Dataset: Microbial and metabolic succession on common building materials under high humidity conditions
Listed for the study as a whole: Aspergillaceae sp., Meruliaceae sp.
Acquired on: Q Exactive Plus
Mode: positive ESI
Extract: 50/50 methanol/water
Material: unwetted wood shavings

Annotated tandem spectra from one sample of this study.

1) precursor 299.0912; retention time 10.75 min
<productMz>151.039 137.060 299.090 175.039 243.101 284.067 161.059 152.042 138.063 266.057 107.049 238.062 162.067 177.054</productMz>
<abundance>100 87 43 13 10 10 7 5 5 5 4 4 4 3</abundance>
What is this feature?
C17H14O5, [M+H]+: Pterocarpin methylether or an isomer (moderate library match). COc1ccc2c(c1)OCC1c3cc4c(cc3OC21)OCO4. (Phenylpropanoids and polyketides / Isoflavonoids).
Fragment ions: 137.060: C8H9O2+ (C9H6O3 lost) | 151.039: C8H7O3+ (C9H8O2 lost) | 161.059: C10H9O2+ (C7H6O3 lost) | 175.039: C10H7O3+ (C7H8O2 lost) | 177.054: C10H9O3+ (C7H6O2 lost) | 299.090: precursor

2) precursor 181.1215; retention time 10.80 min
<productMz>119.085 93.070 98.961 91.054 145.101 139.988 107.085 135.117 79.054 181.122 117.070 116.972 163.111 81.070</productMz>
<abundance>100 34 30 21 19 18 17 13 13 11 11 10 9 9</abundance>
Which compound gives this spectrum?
The ion is C11H17O2+.
Ranked candidates for C11H16O2 [M+H]+: Dihydroactinidiolide, CC1(C)CCCC2(C)OC(=O)C=C12, p=0.25 | 3-hydroxy-3,7-dimethyl-2,3a,4,7a-tetrahydro-1H-inden-5-one, CC1=CC(=O)CC2C1CCC2(C)O, p=0.03 | not listed, p=0.72
Fragment ions: 79.054: C6H7+ (C5H10O2 lost) | 81.070: C6H9+ (C5H8O2 lost) | 91.054: C7H7+ (C4H10O2 lost) | 93.070: C7H9+ (C4H8O2 lost) | 107.085: C8H11+ (C3H6O2 lost) | 117.070: C9H9+ (C2H8O2 lost) | 119.085: C9H11+ (C2H6O2 lost) | 135.117: C10H15+ (CH2O2 lost) | 145.101: C11H13+ (2 H2O lost) | 163.111: C11H15O+ (H2O lost) | 181.122: precursor

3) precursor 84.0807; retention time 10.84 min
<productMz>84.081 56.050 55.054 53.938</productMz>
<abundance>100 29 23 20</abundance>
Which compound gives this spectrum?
C5H10N+; most likely C5H9N as [M+H]+. No structure assigned.
Ranked candidates for C5H9N [M+H]+: 2-methyl-1-azabicyclo[1.1.1]pentane, CC1C2CN1C2, p=0.21 | 1,2,3,6-Tetrahydropyridine, C1=CCNCC1, p=0.14 | 2-ethyl-3-methyl-2H-azirine, CCC1N=C1C, p=0.11 | not listed, p=0.54
Fragment ions: 55.054: C4H7+ (CH3N lost) | 56.050: C3H6N+ (C2H4 lost) | 84.081: precursor

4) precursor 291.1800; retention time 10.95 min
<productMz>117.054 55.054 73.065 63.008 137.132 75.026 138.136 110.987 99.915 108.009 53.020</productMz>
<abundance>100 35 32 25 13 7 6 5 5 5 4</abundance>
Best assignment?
C14H27O6+; most likely C14H26O6 as [M+H]+. No structure assigned.
Ranked candidates for C14H26O6 [M+H]+: CC(OC(=O)OC(C)(C)C)C(C)OC(=O)OC(C)(C)C, p=0.08 | CC(C)COC(=O)OC(C)C(C)OC(=O)OCC(C)C, p=0.04 | butan-2-yl 3-butan-2-yloxycarbonyloxybutan-2-yl carbonate, CCC(C)OC(=O)OC(C)C(C)OC(=O)OC(C)CC, p=0.04 | not listed, p=0.84
Fragment ions: 55.054: C4H7+ | 63.008: CH3O3+ | 73.065: C4H9O+ | 117.054: C5H9O3+ (C9H18O3 lost) | 137.132: C10H17+ (C4H10O6 lost)

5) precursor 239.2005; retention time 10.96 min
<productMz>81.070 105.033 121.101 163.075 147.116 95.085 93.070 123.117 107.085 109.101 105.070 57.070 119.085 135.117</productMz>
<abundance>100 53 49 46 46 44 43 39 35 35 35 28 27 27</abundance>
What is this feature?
The ion is C15H27O2+.
Fragment ions: 57.070: C4H9+ (C11H18O2 lost) | 81.070: C6H9+ (C9H18O2 lost) | 93.070: C7H9+ (C8H18O2 lost) | 95.085: C7H11+ (C8H16O2 lost) | 105.070: C8H9+ (C7H18O2 lost) | 107.085: C8H11+ (C7H16O2 lost) | 109.101: C8H13+ (C7H14O2 lost) | 119.085: C9H11+ (C6H16O2 lost) | 121.101: C9H13+ (C6H14O2 lost) | 123.117: C9H15+ (C6H12O2 lost) | 135.117: C10H15+ (C5H12O2 lost)

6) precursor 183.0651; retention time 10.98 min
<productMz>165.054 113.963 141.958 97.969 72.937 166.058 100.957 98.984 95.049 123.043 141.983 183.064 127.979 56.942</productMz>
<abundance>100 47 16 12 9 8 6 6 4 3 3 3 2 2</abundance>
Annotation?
C9H11O4+; most likely C9H10O4 as [M+H]+. No structure assigned.
Fragment ions: 95.049: C6H7O+ (C3H4O3 lost) | 165.054: C9H9O3+ (H2O lost) | 183.064: precursor

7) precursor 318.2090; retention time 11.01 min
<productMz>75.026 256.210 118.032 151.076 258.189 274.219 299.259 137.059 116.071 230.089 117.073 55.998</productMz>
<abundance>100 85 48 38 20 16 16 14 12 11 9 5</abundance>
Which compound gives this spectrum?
Best ion formula, uncertain: C16H32NO3S+.
Fragment ions: 75.026: C3H7S+ | 116.071: C5H10NO2+ | 117.073: C6H13S+ | 118.032: C4H8NOS+ | 137.059: C8H9O2+ (C8H23NOS lost) | 151.076: C9H11O2+ (C7H21NOS lost) | 256.210: C15H30NS+ (CH2O3 lost) | 258.189: C14H28NOS+ (C2H4O2 lost) | 274.219: C15H32NOS+ (CO2 lost)

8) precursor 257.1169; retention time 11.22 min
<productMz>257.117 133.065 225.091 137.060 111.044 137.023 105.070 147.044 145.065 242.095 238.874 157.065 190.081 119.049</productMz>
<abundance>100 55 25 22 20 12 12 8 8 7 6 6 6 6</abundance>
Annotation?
The ion is C16H17O3+.
Fragment ions: 105.070: C8H9+ (C8H8O3 lost) | 111.044: C6H7O2+ (C10H10O lost) | 119.049: C8H7O+ (C8H10O2 lost) | 133.065: C9H9O+ (C7H8O2 lost) | 137.023: C7H5O3+ (C9H12 lost) | 137.060: C8H9O2+ (C8H8O lost) | 145.065: C10H9O+ (C6H8O2 lost) | 147.044: C9H7O2+ (C7H10O lost) | 157.065: C11H9O+ (C5H8O2 lost) | 225.091: C15H13O2+ (CH4O lost) | 257.117: precursor
